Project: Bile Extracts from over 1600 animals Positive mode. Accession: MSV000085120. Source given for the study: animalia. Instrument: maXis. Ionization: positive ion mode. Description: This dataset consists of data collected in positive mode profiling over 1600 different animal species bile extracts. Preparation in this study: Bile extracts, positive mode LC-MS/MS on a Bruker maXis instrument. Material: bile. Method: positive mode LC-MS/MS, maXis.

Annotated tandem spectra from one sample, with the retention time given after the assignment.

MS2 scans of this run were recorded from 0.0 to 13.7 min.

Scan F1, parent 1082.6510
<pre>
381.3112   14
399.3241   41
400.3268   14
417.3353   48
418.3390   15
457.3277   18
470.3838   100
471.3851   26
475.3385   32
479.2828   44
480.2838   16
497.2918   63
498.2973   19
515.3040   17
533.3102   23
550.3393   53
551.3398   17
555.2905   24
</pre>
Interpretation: Composition C54H100NO16S2+; not identified further. This ion alone may not settle the call. Observed at 4.79 min.
Peaks: 381.3112 C27H41O+; 399.3241 C27H43O2+; 457.3277 C29H45O4+

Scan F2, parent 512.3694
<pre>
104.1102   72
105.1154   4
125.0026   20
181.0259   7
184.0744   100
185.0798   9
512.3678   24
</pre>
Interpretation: Composition C25H55NO7P+; not identified further. Observed at 5.81 min.
Peaks: 181.0259 C5H10O5P+; 512.3678 precursor

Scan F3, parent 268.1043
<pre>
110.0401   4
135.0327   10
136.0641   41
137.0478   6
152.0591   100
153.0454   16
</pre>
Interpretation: Ion C10H14N5O4+, likely [M+H]+ of C10H13N5O4; structure open. Observed at 0.43 min.
Structure candidates for C10H13N5O4 [M+H]+, most likely first: 2'-Deoxyguanosine, N=c1nc(O)c2ncn(C3CC(O)C(CO)O3)c2[nH]1: 21%; Nc1nc(=O)c2ncn(C3OC(CO)CC3O)c2[nH]1: 6%; Oxetanocin G, N=c1nc(O)c2ncn(C3OC(CO)C3CO)c2[nH]1: 4%; not listed: 69%

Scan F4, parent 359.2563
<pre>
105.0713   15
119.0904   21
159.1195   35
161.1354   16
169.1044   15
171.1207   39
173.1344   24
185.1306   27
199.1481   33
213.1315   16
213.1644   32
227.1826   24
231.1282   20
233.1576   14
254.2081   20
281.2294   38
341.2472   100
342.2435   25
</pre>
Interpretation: Composition C23H35O3+; not identified further. This ion alone may not settle the call. Observed at 4.61 min.
Peaks: 105.0713 C8H9+; 173.1344 C13H17+; 185.1306 C14H17+; 199.1481 C15H19+; 213.1644 C16H21+; 281.2294 C21H29+ (loss of C2H6O3); 341.2472 C23H33O2+ (loss of H2O)

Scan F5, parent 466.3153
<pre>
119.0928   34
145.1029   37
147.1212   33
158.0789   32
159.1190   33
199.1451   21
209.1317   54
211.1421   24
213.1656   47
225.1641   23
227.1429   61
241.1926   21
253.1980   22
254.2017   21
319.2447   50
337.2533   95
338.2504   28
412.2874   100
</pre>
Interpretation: Composition C26H44NO6+; not identified further. Likely class: Steroids and steroid derivatives. Observed at 4.57 min.
Peaks: 145.1029 C11H13+; 209.1317 C16H17+; 213.1656 C16H21+; 225.1641 C17H21+; 227.1429 C16H19O+; 241.1926 C18H25+; 253.1980 C19H25+; 337.2533 C24H33O+; 412.2874 C26H38NO3+ (loss of 3 H2O)

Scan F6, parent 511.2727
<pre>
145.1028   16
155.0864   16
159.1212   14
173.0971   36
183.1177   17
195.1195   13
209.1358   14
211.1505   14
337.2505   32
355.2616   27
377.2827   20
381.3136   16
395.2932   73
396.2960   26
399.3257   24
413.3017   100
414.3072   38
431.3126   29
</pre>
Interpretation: Composition C27H43O7S+; not identified further. Likely class: Steroids and steroid derivatives. Observed at 4.85 min.
Peaks: 155.0864 C12H11+; 159.1212 C9H19S+; 173.0971 C12H13O+; 183.1177 C14H15+; 195.1195 C12H19S+; 209.1358 C13H21S+; 337.2505 C24H33O+; 355.2616 C24H35O2+; 413.3017 C27H41O3+ (loss of H2O4S); 431.3126 C27H43O4+ (loss of SO3)
